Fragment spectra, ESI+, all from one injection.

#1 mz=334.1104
334.1117/9999 = precursor
214.0686/6293 = C7H13NNaO5+
143.0313/5395 = C4H8NaO4+
113.0208/2824 = C3H6NaO3+
244.0793/1947 = C8H15NNaO6+
124.0367/1315 = C4H7NNaO2+
243.1333/987
214.0073/790
164.9302/776
84.0809/701 = C5H10N+
70.0655/641 = C4H8N+
130.0862/272 = C6H12NO2+
275.0737/265 = C9H16NaO8+
204.0181/261
215.0731/233
243.0950/227
154.0475/183
130.0508/155
173.0421/155
321.8803/139
59.9629/138
72.0813/122
Interpretation: Likely formula C11H21NO9 ([M+Na]+, ion C11H21NNaO9+). (p = 0.91). RT 0.3 min.

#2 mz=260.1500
214.1435/9999 = C11H20NO3+
86.0965/6035 = C5H12N+
84.0809/4853 = C5H10N+
242.1373/4045
145.0735/3833
96.0443/3300 = C5H6NO+
260.1491/2578 = precursor
196.1330/1864 = C11H18NO2+
156.1017/1687 = C8H14NO2+
87.0316/1383
129.1017/1304
123.0437/1277 = C7H7O2+
165.0547/1268 = C9H9O3+
160.0868/1206
140.1068/1173 = C8H14NO+
147.1124/710
70.0655/671 = C4H8N+
83.0494/647 = C5H7O+
178.1231/636 = C11H16NO+
88.0393/621 = C3H6NO2+
130.0868/601 = C6H12NO2+
147.0447/585 = C9H7O2+
Interpretation: The ion is C12H22NO5+. Likely class: Carboxylic acids and derivatives. (p = 0.98). RT 0.5 min.

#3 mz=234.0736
234.0732/9999 = precursor
74.0602/3650 = C3H8NO+
86.0965/669
84.9602/586
132.1015/581
74.0126/570
88.9325/554
115.1299/523
105.0325/518 = C7H5O+
82.1032/514
Interpretation: The ion is C10H13NNaO4+. Another ion of the same compound would help confirm this. (p = 0.94). RT 0.7 min.

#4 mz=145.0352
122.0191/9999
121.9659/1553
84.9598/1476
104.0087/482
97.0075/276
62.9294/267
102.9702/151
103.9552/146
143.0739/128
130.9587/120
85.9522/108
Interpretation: Unknown. RT 2.0 min.

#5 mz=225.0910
225.0910/9999 = precursor
131.0488/2235 = C9H7O+
179.0855/1346 = C14H11+
182.0728/1306 = C13H10O+•
207.0808/1073 = C15H11O+
104.0620/1068 = C8H8+•
126.0545/914
197.0963/517 = C14H13O+
197.0590/511 = C13H9O2+
103.0542/509 = C8H7+
210.0675/433 = C14H10O2+•
107.0494/412 = C7H7O+
147.0433/395 = C9H7O2+
178.0765/273
220.9933/238
91.0539/228 = C7H7+
101.0597/227
55.0547/211 = C4H7+
63.9728/190
Interpretation: The ion is C15H13O2+. (p = 1.00). RT 2.5 min.

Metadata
Organism or sample type: Rattus
Mass spectrometer: Q Exactive
Study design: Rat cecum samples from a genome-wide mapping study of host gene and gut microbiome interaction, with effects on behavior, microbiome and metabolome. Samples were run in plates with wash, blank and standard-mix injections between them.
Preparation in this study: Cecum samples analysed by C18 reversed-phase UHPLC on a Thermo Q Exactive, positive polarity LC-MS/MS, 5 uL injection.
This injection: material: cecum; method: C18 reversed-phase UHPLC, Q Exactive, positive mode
Dataset: SEED - Rat Cecum
